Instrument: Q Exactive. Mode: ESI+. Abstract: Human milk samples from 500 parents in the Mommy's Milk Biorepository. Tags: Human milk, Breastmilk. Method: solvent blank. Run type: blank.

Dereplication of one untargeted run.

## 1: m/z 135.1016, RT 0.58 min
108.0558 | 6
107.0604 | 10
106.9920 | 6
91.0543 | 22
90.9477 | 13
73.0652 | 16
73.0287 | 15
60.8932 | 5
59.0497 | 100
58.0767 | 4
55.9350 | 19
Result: Ion C6H15O3+, likely [M+H]+ of C6H14O3; structure open. Confidence 0.96.
Peak assignments: 73.0652 C4H9O+ (C2H6O2 lost); 73.0287 C3H5O2+ (C3H10O lost); 59.0497 C3H7O+ (C3H8O2 lost)
Candidates for C6H14O3 [M+H]+, with the chance of each: Diglyme, COCCOCCOC (0.44); poly(propylene glycol) macromolecule, CC(O)COC(C)CO (0.04); not listed (0.52)

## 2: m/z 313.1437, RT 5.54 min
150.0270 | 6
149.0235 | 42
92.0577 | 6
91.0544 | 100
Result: Benzyl butyl phthalate, CCCCOC(=O)c1ccccc1C(=O)OCc1ccccc1 or a close isomer (C19H20O4, [M+H]+). Class: Benzene and substituted derivatives. Confidence 0.92.
Peak assignments: 149.0235 C8H5O3+; 91.0544 C7H7+
Candidates for C19H20O4 [M+H]+, with the chance of each: Benzyl butyl phthalate, CCCCOC(=O)c1ccccc1C(=O)OCc1ccccc1 (0.92); not listed (0.08)

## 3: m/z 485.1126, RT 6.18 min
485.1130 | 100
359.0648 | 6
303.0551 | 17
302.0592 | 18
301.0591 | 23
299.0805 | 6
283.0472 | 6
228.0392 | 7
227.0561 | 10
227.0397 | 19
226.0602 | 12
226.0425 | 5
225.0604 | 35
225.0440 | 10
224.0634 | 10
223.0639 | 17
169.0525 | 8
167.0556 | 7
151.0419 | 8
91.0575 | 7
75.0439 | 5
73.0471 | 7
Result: Composition C23H21F3N2NaO3S+; not identified further. Another ion of the same compound would help confirm this. Confidence 0.90.
Peak assignments: 485.1130 precursor; 227.0561 C8H13F2O3S+; 225.0604 C9H9F3N2Na+; 223.0639 C12H9FN2Na+; 91.0575 C4H11S+; 75.0439 C3H7O2+

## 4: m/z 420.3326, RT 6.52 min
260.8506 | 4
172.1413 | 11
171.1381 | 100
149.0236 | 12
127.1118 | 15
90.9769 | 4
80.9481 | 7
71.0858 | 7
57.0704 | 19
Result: Ion C22H46NO6+, likely [M+NH4]+ of C22H42O6; structure open. Confidence 0.95.
Peak assignments: 171.1381 C10H19O2+; 127.1118 C8H15O+; 71.0858 C5H11+; 57.0704 C4H9+
Candidates for C22H42O6 [M+NH4]+, with the chance of each: 2-[2-(2-octanoyloxyethoxy)ethoxy]ethyl octanoate, CCCCCCCC(=O)OCCOCCOCCOC(=O)CCCCCCC (0.19); Triethylene glycol bis(2-ethylhexanoate), CCCCC(CC)C(=O)OCCOCCOCCOC(=O)C(CC)CCCC (0.04); not listed (0.77)

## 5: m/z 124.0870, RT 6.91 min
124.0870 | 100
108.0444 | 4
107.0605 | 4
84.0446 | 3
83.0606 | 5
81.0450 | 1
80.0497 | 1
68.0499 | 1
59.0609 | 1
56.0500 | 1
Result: Composition C6H10N3+; not identified further. Confidence 1.00.
Peak assignments: 124.0870 precursor; 107.0605 C6H7N2+ (NH3 lost); 83.0606 C4H7N2+ (C2H3N lost); 81.0450 C4H5N2+ (C2H5N lost); 80.0497 C5H6N+ (CH4N2 lost); 68.0499 C4H6N+ (C2H4N2 lost); 59.0609 C2H7N2+ (C4H3N lost); 56.0500 C3H6N+ (C3H4N2 lost)

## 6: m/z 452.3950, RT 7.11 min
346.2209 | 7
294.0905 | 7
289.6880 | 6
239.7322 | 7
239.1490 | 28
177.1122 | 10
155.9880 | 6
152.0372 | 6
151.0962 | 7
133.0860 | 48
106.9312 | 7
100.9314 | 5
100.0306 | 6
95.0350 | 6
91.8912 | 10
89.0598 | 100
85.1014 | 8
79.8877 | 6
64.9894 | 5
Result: Ion C24H54NO6+, likely [M+NH4]+ of C24H50O6; structure open. Confidence 0.93.
Peak assignments: 239.1490 C10H23O6+; 151.0962 C6H15O4+; 95.0350 C2H7O4+; 85.1014 C6H13+
Candidates for C24H50O6 [M+NH4]+, with the chance of each: CCCCCCCCCCCCCCOCCOCCOCCOCCOCCO (0.30); CCCCCCCCCCCCC(C)OCCOCCOCCOCCOCCO (in silico) (0.06); CCCCCCCCCCCC(CC)OCCOCCOCCOCCOCCO (in silico) (0.03); not listed (0.61)

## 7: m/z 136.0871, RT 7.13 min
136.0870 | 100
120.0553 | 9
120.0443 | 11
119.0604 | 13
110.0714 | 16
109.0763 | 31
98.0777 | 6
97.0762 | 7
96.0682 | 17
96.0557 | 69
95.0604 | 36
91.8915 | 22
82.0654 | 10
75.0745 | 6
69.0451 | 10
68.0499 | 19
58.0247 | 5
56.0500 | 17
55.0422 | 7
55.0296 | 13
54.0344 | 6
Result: Best ion formula, uncertain: C7H10N3+. Confidence 0.74.
Peak assignments: 136.0870 precursor; 120.0553 C6H6N3+ (CH4 lost); 119.0604 C7H7N2+ (NH3 lost); 110.0714 C5H8N3+ (C2H2 lost); 109.0763 C6H9N2+ (HCN lost); 97.0762 C5H9N2+ (C2HN lost); 96.0557 C4H6N3+ (C3H4 lost); 95.0604 C5H7N2+ (C2H3N lost); 82.0654 C5H8N+ (C2H2N2 lost); 69.0451 C3H5N2+ (C4H5N lost); 68.0499 C4H6N+ (C3H4N2 lost); 56.0500 C3H6N+ (C4H4N2 lost); 55.0296 C2H3N2+ (C5H7N lost); 54.0344 C3H4N+ (C4H6N2 lost)

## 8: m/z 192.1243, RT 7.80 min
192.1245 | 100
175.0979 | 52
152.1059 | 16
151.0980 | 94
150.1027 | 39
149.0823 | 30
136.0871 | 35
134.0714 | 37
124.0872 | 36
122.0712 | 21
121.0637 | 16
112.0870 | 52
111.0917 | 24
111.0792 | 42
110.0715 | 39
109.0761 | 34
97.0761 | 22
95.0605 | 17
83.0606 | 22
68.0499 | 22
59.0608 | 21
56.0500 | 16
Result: Composition C9H14N5+; not identified further. Confidence 1.00.
Peak assignments: 192.1245 precursor; 175.0979 C9H11N4+ (NH3 lost); 152.1059 C7H12N4+•; 151.0980 C7H11N4+ (C2H3N lost); 150.1027 C8H12N3+ (CH2N2 lost); 149.0823 C7H9N4+ (C2H5N lost); 136.0871 C7H10N3+ (C2H4N2 lost); 134.0714 C7H8N3+ (C2H6N2 lost); 124.0872 C6H10N3+ (C3H4N2 lost); 122.0712 C6H8N3+ (C3H6N2 lost); 121.0637 C6H7N3+•; 112.0870 C5H10N3+ (C4H4N2 lost); 111.0917 C6H11N2+ (C3H3N3 lost); 110.0715 C5H8N3+ (C4H6N2 lost); 109.0761 C6H9N2+ (C3H5N3 lost); 97.0761 C5H9N2+ (C4H5N3 lost); 95.0605 C5H7N2+ (C4H7N3 lost); 83.0606 C4H7N2+; 68.0499 C4H6N+; 59.0608 C2H7N2+; 56.0500 C3H6N+

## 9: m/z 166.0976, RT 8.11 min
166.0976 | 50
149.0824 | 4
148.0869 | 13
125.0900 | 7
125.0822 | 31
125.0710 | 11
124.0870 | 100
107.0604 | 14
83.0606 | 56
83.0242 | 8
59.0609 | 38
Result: Ion C8H12N3O+, likely [M+H]+ of C8H11N3O; structure open. Confidence 0.88.
Peak assignments: 166.0976 precursor; 148.0869 C8H10N3+ (H2O lost); 125.0710 C6H9N2O+ (C2H3N lost); 124.0870 C6H10N3+ (C2H2O lost); 107.0604 C6H7N2+ (C2H5NO lost); 83.0606 C4H7N2+ (C4H5NO lost); 83.0242 C3H3N2O+ (C5H9N lost); 59.0609 C2H7N2+
Candidates for C8H11N3O [M+H]+, with the chance of each: N-(2,5-dimethylpyrimidin-4-yl)acetamide, CC(=O)Nc1nc(C)ncc1C (in silico) (0.09); CC(=O)Nc1cnc(C)nc1C (in silico) (0.04); CC(=O)Nc1nc(C)cnc1C (in silico) (0.04); not listed (0.83)
